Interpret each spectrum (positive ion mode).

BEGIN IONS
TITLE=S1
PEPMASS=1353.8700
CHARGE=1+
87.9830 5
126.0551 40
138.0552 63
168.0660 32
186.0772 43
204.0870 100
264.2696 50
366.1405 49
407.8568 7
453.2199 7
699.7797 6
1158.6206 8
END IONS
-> No annotation. RT = 4.5 min

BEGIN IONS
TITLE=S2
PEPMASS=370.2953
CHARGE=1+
57.0705 24 C4H9+
61.0338 3
63.0711 4
69.0703 4 C5H9+
71.0860 45 C5H11+
77.9526 4
77.9788 4
80.9480 5
82.9450 6
85.1015 26 C6H13+
87.0442 8 C4H7O2+
89.0599 100
90.9769 5
95.0852 6 C7H11+
105.0349 4
121.0650 82 C8H9O+
124.0872 30
133.0863 44
139.0759 6 C8H11O2+
147.0648 4 C6H11O4+
147.0805 7 C10H11O+
147.1170 5 C11H15+
149.1326 4 C11H17+
165.0915 58 C10H13O2+
184.0736 7
221.0669 4
227.1285 85 C12H19O4+
228.1319 5
293.2837 4 C20H37O+ loss of CH3NO3
END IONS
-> C21H40NO4+; most likely C21H36O4 as [M+NH4]+. No structure assigned. Class: Phenol ethers. Confidence 0.96. RT = 4.6 min.
Structure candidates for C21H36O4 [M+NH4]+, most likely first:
CCCCCCC(C)(C)c1ccc(OCCOCCOCCO)cc1: 30%
none of these: 70%

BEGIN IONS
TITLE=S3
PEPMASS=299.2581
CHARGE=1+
55.0548 7 C4H7+
57.0705 16 C4H9+
67.0548 4 C5H7+
69.0703 20 C5H9+
71.0861 20 C5H11+
80.9483 6
81.0702 10 C6H9+
82.9452 6
83.0858 30 C6H11+
85.1014 16 C6H13+
87.0443 50 C4H7O2+
88.0471 4
89.0599 100
90.9769 10
95.0857 25 C7H11+
97.1015 26 C7H13+
99.0805 7 C6H11O+
109.1011 7 C8H13+
111.1170 8 C8H15+
121.1012 5 C9H13+
122.1052 4
123.1171 7 C9H15+
131.0695 6 C6H11O3+
133.0862 54
135.1171 5 C10H15+
147.1165 5 C11H15+
149.1331 5 C11H17+
162.9985 19
175.0959 5
177.1127 10
219.8038 4
237.1985 4
245.2255 6 C18H29+ loss of 3 H2O
253.2544 4 C17H33O+ loss of CH2O2
283.1747 38
299.2574 18 precursor
END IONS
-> Ion formula C18H35O3+; adduct and structure open. Confidence 1.00. RT = 4.6 min

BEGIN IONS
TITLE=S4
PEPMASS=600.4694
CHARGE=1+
57.0705 21 C4H9+
64.9779 3
71.0859 21 C5H11+
73.0652 7 C4H9O+
85.1012 12 C6H13+
87.0441 4
89.0599 100 C4H9O2+
97.1014 2
117.0906 4 C6H13O2+
133.0862 43 C6H13O3+
134.0888 3
177.1122 17 C8H17O4+
301.2728 2 C18H37O3+
447.3482 3
END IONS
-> [M+NH4]+, C30H62O10, CCCCCCCCCCCCOCCOCCOCCOCCOCCOCCOCCOCCOCCO, Polidocanol [level 2] Branching and double-bond position are not determined by this spectrum. (Organic oxygen compounds > Organooxygen compounds). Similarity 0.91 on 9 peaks. RT = 4.6 min

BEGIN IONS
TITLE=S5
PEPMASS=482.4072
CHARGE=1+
57.0705 37 C4H9+
59.0497 5 C3H7O+
69.0704 3
71.0859 40 C5H11+
72.0893 2
85.1015 25 C6H13+
87.0447 3
89.0599 100
90.0633 3
99.1169 2
113.1328 5 C8H17+
117.0909 2
133.0861 62
134.0897 2
177.1123 18
239.1498 5 C10H23O6+
283.1749 35 C12H27O7+
284.1777 5
447.3470 2
465.3794 16 C25H53O7+ loss of NH3
466.3813 5
END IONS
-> C25H56NO7+; most likely C25H52O7 as [M+NH4]+. No structure assigned. Class: Organooxygen compounds. Confidence 1.00. RT = 4.7 min.
Structure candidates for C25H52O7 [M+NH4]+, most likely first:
CCCCCCCCCCCCCOCCOCCOCCOCCOCCOCCO: 30%
CC(C)CCCCCCCCCCOCCOCCOCCOCCOCCOCCO: 11%
none of these: 59%

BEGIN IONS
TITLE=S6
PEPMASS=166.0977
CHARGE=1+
59.0610 2
83.0606 6 C4H7N2+ loss of C4H5NO
84.0446 3
84.9599 11
85.0399 2
102.9703 2
107.0604 3
124.0871 100 C6H10N3+ loss of C2H2O
125.0712 9 C6H9N2O+ loss of C2H3N
125.0824 6
125.0907 6
148.0870 7 C8H10N3+ loss of H2O
166.0977 38 precursor
END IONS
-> Ion formula C8H12N3O+; adduct and structure open. Confidence 0.99. RT = 4.7 min

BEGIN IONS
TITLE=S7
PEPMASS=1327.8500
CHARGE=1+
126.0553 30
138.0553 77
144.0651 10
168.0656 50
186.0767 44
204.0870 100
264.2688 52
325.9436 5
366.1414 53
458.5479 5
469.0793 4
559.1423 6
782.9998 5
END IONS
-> No annotation. RT = 4.8 min

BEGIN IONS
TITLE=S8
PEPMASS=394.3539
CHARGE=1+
57.0705 32 C4H9+
71.0859 34 C5H11+
73.0288 8 C3H5O2+
85.1014 21 C6H13+
89.0599 100
90.0631 4
107.0703 8 C4H11O3+
133.0861 51
134.0896 3
151.0967 10 C6H15O4+
177.1123 11
184.0735 3
195.1229 97 C8H19O5+
196.1266 8
349.2962 2
377.3264 13 C21H45O5+ loss of NH3
378.3299 4
END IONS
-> C21H48NO5+; most likely C21H44O5 as [M+NH4]+. No structure assigned. Class: Organooxygen compounds. Confidence 0.99. RT = 4.8 min.
Structure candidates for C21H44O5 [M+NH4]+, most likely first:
2-[2-[2-(2-tridecoxyethoxy)ethoxy]ethoxy]ethanol, CCCCCCCCCCCCCOCCOCCOCCOCCO: 30%
2-[2-[2-[2-(11-methyldodecoxy)ethoxy]ethoxy]ethoxy]ethanol, CC(C)CCCCCCCCCCOCCOCCOCCOCCO: 5%
none of these: 65%

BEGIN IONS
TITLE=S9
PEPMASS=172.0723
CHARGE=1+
72.0448 9 C3H6NO+
83.0860 2
89.0712 12 C3H9N2O+ loss of C3HNO2
100.1122 8
130.0613 100 C4H8N3O2+ loss of C2H2O
131.0656 4
149.9407 2
172.0740 4
END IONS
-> C6H10N3O3+; most likely C6H9N3O3 as [M+H]+. No structure assigned. Confidence 0.91. RT = 4.8 min.
Structure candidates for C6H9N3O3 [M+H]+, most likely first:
1-[2-(nitromethylidene)imidazolidin-1-yl]ethanone, CC(=O)N1CCNC1=C[N+](=O)[O-]: 11%
none of these: 89%

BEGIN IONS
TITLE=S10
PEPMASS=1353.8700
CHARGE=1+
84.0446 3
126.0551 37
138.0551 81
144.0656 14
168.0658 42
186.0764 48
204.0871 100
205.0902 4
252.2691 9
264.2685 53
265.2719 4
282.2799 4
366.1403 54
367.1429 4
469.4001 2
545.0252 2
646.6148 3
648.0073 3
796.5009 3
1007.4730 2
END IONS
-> Not annotated. RT = 4.9 min

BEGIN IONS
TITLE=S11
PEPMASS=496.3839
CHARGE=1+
57.0705 27 C4H9+
64.9778 3
71.0860 27 C5H11+
73.0288 61 C3H5O2+
73.0655 4
85.1012 24 C6H13+
87.0441 4 C4H7O2+
89.0599 100 C4H9O2+
90.9769 3
96.0888 3
117.0912 5 C6H13O2+
125.8845 4
133.0861 56 C6H13O3+
137.0609 3
140.0684 14
177.1121 13 C8H17O4+
283.1751 23 C12H27O7+
402.0770 4
451.3647 5 C24H51O7+ loss of CH3NO
END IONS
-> C25H54NO8+; most likely C25H50O8 as [M+NH4]+. No structure assigned. Class: Carboxylic acids and derivatives. Confidence 0.93. RT = 5.0 min.
Structure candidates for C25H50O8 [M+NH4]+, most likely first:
CCCCCCCCCCCCOCCOCCOCCOCCOCCOCCOC=O (in silico): 18%
none of these: 82%

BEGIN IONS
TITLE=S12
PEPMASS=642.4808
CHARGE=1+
51.0188 3
57.0705 29 C4H9+
59.0495 4 C3H7O+
60.0449 4
71.0858 26 C5H11+
73.0288 100 C3H5O2+
85.1015 9 C6H13+
87.0443 4
89.0600 45 C4H9O2+
97.1017 4 C7H13+
133.0861 32 C6H13O3+
177.1127 5 C8H17O4+
284.2665 4
451.1008 4
504.2215 4
590.6102 5
END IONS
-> C32H68NO11+; most likely C32H64O11 as [M+NH4]+. No structure assigned. Confidence 0.97. RT = 5.0 min.
Structure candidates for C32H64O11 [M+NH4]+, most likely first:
CCCCCCCCCCCCCOCCOCCOCCOCCOCCOCCOCCOCCOCCOC=O (in silico): 15%
CCCCCCCCCCCCCOCCOCCOCCOCCOCCOCCOCCOCCOCCC(=O)O: 5%
none of these: 80%

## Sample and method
Sample origin: Homo sapiens
Mass spectrometer: Q Exactive
Extract: ethanol-water (9:1)
Method: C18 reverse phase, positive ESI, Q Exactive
Run type: standard
Repository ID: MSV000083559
